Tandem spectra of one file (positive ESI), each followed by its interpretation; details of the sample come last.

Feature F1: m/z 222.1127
s above 20% of base peak	58.0655 [C3H8N+ (C9H8O3 lost)]	82.0652 [C5H8N+ (C7H8O3 lost)]	110.0602 [C6H8NO+ (C6H8O2 lost)]	119.0493 [C8H7O+ (C4H9NO2 lost)]	138.0551 [C7H8NO2+ (C5H8O lost)]	148.1121 [C10H14N+ (C2H2O3 lost)]	178.1227 [C11H16NO+ (CO2 lost)]	194.1178 [C11H16NO2+ (CO lost)]	222.1125 [C12H16NO3+ precursor]
m 5-20%	67.0544 [C5H7+ (C7H9NO3 lost)]	81.0700 [C6H9+ (C6H7NO3 lost)]	91.0542 [C7H7+ (C5H9NO3 lost)]	94.0652 [C6H8N+ (C6H8O3 lost)]	95.0492 [C6H7O+ (C6H9NO2 lost)]	95.0856 [C7H11+ (C5H5NO3 lost)]	107.0855 [C8H11+ (C4H5NO3 lost)]	109.1014 [C8H13+ (C4H3NO3 lost)]	111.0441 [C6H7O2+ (C6H9NO lost)]	113.0598 [C6H9O2+ (C6H7NO lost)]	119.0857 [C9H11+ (C3H5NO3 lost)]	121.1013 [C9H13+ (C3H3NO3 lost)]	161.1327	163.0388 [C9H7O3+ (C3H9N lost)]	163.1481	175.0751 [C11H11O2+ (CH5NO lost)]	181.0858 [C10H13O3+ (C2H3N lost)]	195.1212	205.0862 [C12H13O3+ (NH3 lost)]
Call: Ion formula C12H16NO3+; adduct and structure open. (p = 0.99). Elutes at 227 s.

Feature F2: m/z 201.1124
s above 20% of base peak	79.0532	93.0689	119.0857 [C9H11+ (CH6O4 lost)]	121.1013 [C9H13+ (CH4O4 lost)]	137.0963 [C9H13O+ (CH2O2 + H2O lost)]	147.0805 [C10H11O+ (3 H2O lost)]	158.0530	165.0912 [C10H13O2+ (2 H2O lost)]	183.1023 [C10H15O3+ (H2O lost)]	201.1133 [C10H17O4+ precursor]
m 5-20%	67.0533 [C5H7+ (C5H10O4 lost)]	81.0688	95.0845	109.1013 [C8H13+ (C2H4O4 lost)]	121.0648 [C8H9O+ (C2H8O3 lost)]	123.0442 [C7H7O2+ (C3H10O2 lost)]	123.0804 [C8H11O+ (C2H6O3 lost)]	139.1119 [C9H15O+ (CH2O3 lost)]	145.1012	154.0946	155.0960	155.1069 [C9H15O2+ (CH2O2 lost)]	157.0490 [C7H9O4+ (C3H8 lost)]	157.0581	159.0546	159.1169	166.0946	182.0898
Call: Ion C10H17O4+, likely [M+H]+ of C10H16O4; structure open. (p = 0.95). Elutes at 228 s.

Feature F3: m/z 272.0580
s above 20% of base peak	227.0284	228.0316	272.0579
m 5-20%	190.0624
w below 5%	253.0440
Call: Not annotated. Elutes at 228 s.

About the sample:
Species: Alternaria
MS platform: Q Exactive
Preparation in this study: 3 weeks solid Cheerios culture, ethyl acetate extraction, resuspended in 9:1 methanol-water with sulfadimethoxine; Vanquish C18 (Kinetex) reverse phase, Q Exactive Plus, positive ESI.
Time: 3 weeks
Method: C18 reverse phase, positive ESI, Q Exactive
Material: fungal culture extract
Extract: ethyl acetate
Title: Chemical and Genetic Fungal Diversity
Keywords: LCMS, ALTERNARIA
Repository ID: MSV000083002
